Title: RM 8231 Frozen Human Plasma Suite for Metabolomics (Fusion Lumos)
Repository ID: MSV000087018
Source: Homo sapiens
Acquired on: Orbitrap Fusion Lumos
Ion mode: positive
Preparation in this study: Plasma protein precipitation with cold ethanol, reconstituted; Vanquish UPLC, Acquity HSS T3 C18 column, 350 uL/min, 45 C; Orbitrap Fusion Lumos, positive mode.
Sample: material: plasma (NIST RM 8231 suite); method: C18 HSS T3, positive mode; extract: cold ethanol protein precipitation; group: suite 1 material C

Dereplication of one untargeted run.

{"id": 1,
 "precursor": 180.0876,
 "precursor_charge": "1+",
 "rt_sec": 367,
 "peakList": {"180.087": [100, "precursor"],"110.034": [37, "C4H4N3O+ loss of C3H6N2"],"153.040": 14,"137.082": [10, "C6H9N4+ loss of HNCO"],"135.030": [10, "C5H3N4O+ loss of C2H7N"],"71.060": [6, "C3H7N2+"],"162.077": [4, "C7H8N5+ loss of H2O"],"128.045": 3,"108.044": 3,"165.064": 3,"55.029": [3, "C2H3N2+"],"134.096": 3,"82.040": [2, "C3H4N3+ loss of C4H6N2O"],"122.058": 2}}
ID: Ion C7H10N5O+, likely [M+H]+ of C7H9N5O; structure open.
Candidates for C7H9N5O [M+H]+, with the chance of each: CN(C)c1nc2nc[nH]c2c(=O)[nH]1 (0.50); other (0.50)

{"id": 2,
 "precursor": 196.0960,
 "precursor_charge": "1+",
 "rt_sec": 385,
 "peakList": {"137.059": [100, "C8H9O2+ loss of C2H5NO"],"150.090": [77, "C9H12NO+ loss of CH2O2"],"109.064": [43, "C7H9O+ loss of C3H5NO2"],"55.934": 42,"133.064": [35, "C9H9O+ loss of CH5NO2"],"91.955": 32,"118.064": [26, "C8H8N+ loss of C2H6O3"],"121.064": [26, "C8H9O+ loss of C2H5NO2"],"119.950": 19,"196.095": [18, "precursor"],"178.017": 11,"179.069": [10, "C10H11O3+ loss of NH3"],"91.053": [10, "C7H7+"],"94.041": 9}}
ID: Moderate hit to 2-amino-3-(4-methoxyphenyl)propanoic acid, COc1ccc(CC(N)C(=O)O)cc1; C10H13NO3 as [M+H]+. The formula is firmer than the structure.

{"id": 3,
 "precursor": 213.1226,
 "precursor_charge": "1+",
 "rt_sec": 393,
 "peakList": {"135.091": [100, "C8H11N2+ loss of C2H6O3"],"177.101": [93, "C10H13N2O+ loss of 2 H2O"],"149.106": [70, "C9H13N2+ loss of CH2O2 + H2O"],"213.122": [57, "precursor"],"195.112": [37, "C10H15N2O2+ loss of H2O"],"56.964": 21,"185.028": 20,"80.049": [16, "C5H6N+"],"122.083": [15, "C7H10N2+•"],"147.091": [14, "C9H11N2+ loss of CH6O3"],"61.028": [14, "C2H5O2+"],"123.091": [14, "C7H11N2+ loss of C3H6O3"],"84.959": 14,"151.086": [12, "C8H11N2O+ loss of C2H6O2"]}}
ID: The ion is C10H17N2O3+.

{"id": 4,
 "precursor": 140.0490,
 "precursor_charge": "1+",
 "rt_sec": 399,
 "peakList": {"140.049": [100, "precursor"],"113.038": [26, "C9H5+ loss of HCN"],"94.064": 12,"114.033": 4,"108.044": 3,"122.059": 3,"65.038": 2,"80.049": 2,"63.023": [2, "C5H3+ loss of C5H3N"],"67.054": 2,"112.075": 1,"89.038": 1}}
ID: The ion is C10H6N+. Another ion of the same compound would help confirm this.

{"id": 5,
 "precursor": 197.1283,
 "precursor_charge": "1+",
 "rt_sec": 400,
 "peakList": {"70.065": [100, "C4H8N+"],"82.064": [28, "C5H8N+"],"116.070": [17, "C5H10NO2+ loss of C5H7N"],"134.096": [14, "C9H12N+ loss of CH5NO2"],"56.964": 8,"197.129": [6, "precursor"],"132.902": 5}}
ID: Ion C10H17N2O2+, likely [M+H]+ of C10H16N2O2; structure open.

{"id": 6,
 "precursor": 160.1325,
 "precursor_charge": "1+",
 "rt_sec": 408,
 "peakList": {"55.054": [100, "C4H7+"],"142.122": [50, "C8H16NO+ loss of H2O"],"97.100": [42, "C7H13+ loss of CH5NO2"],"83.085": [41, "C6H11+ loss of C2H7NO2"],"55.017": [30, "C3H3O+"],"124.111": [28, "C8H14N+ loss of 2 H2O"],"118.064": 26,"125.095": [17, "C8H13O+ loss of H2O + NH3"],"69.069": [14, "C5H9+ loss of C3H9NO2"],"132.080": 10,"57.069": [10, "C4H9+ (piece *CC(C)C)"],"107.085": [8, "C8H11+ loss of 2 H2O + NH3"],"68.049": [8, "C4H6N+ loss of C4H12O2"],"130.064": 7}}
ID: C8H17NO2, seen as [M+H]+. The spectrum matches Pregabalin, O=C(O)CC(CN)CC(C)C (MSI level 2).

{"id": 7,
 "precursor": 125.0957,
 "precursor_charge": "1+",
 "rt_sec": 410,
 "peakList": {"55.054": [100, "C4H7+ loss of C4H6O"],"111.022": 47,"55.017": [38, "C3H3O+ loss of C5H10"],"56.964": 38,"96.067": 37,"97.007": 32,"79.054": [30, "C6H7+ loss of C2H6O"],"69.033": [21, "C4H5O+ loss of C4H8"],"97.075": 20,"97.028": 18,"83.048": [18, "C5H7O+ loss of C3H6"],"81.069": [16, "C6H9+ loss of C2H4O"],"78.996": 16,"125.095": [16, "precursor"]}}
ID: The ion is C8H13O+. Possibly formed in the source.

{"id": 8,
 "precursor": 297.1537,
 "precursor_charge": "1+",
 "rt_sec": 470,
 "peakList": {"103.038": [100, "C4H7O3+"],"89.059": [87, "C4H9O2+"],"283.029": 65,"87.043": [44, "C4H7O2+"],"285.045": 23,"133.085": [15, "C6H13O3+"],"84.959": 13,"59.049": [12, "C3H7O+"],"266.998": 12,"131.069": [12, "C6H11O3+"],"95.085": [6, "C7H11+"],"103.075": [6, "C5H11O2+"],"73.047": 6,"265.021": 6}}
ID: Ion C12H25O8+, likely [M+H]+ of C12H24O8; structure open.

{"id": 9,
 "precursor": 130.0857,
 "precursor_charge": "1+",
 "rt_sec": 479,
 "peakList": {"84.044": [100, "C4H6NO+ loss of C2H6O"],"84.080": [73, "C5H10N+ loss of CH2O2"],"56.049": [24, "C3H6N+ loss of C3H6O2"],"55.054": 14,"130.085": [7, "precursor"],"72.080": 5}}
ID: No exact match. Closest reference: Glutamic acid gamma methyl ester, COC(=O)CCC(N)C(=O)O ([M+H]+ 162.0761), shifted by -31.9898 (-O2). Ion C6H12NO2+, neutral C6H11NO2. The formula is firmer than the structure.

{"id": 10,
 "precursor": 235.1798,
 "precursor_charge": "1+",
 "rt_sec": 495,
 "peakList": {"86.096": [100, "C5H12N+"],"57.069": [23, "C4H9+"],"179.105": 13,"84.959": 7,"56.964": 4,"81.069": [4, "C6H9+"]}}
ID: Ion C14H23N2O+, likely [M+H]+ of C14H22N2O; structure open.

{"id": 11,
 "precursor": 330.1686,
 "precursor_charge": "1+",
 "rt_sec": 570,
 "peakList": {"182.117": [100, "C10H16NO2+"],"82.064": [46, "C5H8N+"],"131.048": [19, "C9H7O+"],"330.169": [15, "precursor"],"183.120": 11,"150.091": [10, "C9H12NO+"],"119.049": [8, "C8H7O+"],"200.127": [7, "C10H18NO3+"],"91.053": [6, "C7H7+"],"108.080": [5, "C7H10N+"],"168.101": [5, "C9H14NO2+"],"122.096": [4, "C8H12N+"]}}
ID: Ion C19H24NO4+, likely [M+H]+ of C19H23NO4; structure open. Likely class: Cinnamic acids and derivatives.
Candidates for C19H23NO4 [M+H]+, with the chance of each: Methylecgonine cinnamate, COC(=O)C1C(OC(=O)C=Cc2ccccc2)CC2CCC1N2C (0.49); other (0.51)

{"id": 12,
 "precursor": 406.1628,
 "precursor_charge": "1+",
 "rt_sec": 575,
 "peakList": {"406.163": [100, "precursor"],"210.087": [77, "C9H12N3O3+"],"192.076": [45, "C9H10N3O2+"],"164.045": [18, "C7H6N3O2+"],"164.081": [18, "C8H10N3O+"],"136.050": [9, "C6H6N3O+"],"182.055": [8, "C7H8N3O3+"],"182.092": [5, "C8H12N3O2+"]}}
ID: Ion C19H25ClN5O3+, likely [M+H]+ of C19H24ClN5O3; structure open.
Candidates for C19H24ClN5O3 [M+H]+, with the chance of each: O=c1n(CCCN2CCN(c3cccc(Cl)c3)CC2)nc2n1C=CC(O)C2O (0.13); other (0.87)
